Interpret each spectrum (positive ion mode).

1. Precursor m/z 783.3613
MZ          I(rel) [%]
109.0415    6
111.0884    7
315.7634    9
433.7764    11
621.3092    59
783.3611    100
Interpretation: No confident match or formula. Retention 335 s.

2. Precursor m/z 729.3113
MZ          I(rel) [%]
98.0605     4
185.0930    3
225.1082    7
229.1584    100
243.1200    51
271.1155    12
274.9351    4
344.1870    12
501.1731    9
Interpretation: Not annotated. Retention 342 s.

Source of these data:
Organism: Amycolatopsis japonicum
MS platform: Orbitrap ID-X
Study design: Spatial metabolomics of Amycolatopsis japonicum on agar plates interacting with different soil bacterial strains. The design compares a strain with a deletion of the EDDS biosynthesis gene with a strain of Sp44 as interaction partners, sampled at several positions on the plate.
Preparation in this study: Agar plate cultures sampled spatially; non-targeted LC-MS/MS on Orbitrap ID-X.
Sample: genotype: EDDS gene deletion mutant; setting: agar plate
Title: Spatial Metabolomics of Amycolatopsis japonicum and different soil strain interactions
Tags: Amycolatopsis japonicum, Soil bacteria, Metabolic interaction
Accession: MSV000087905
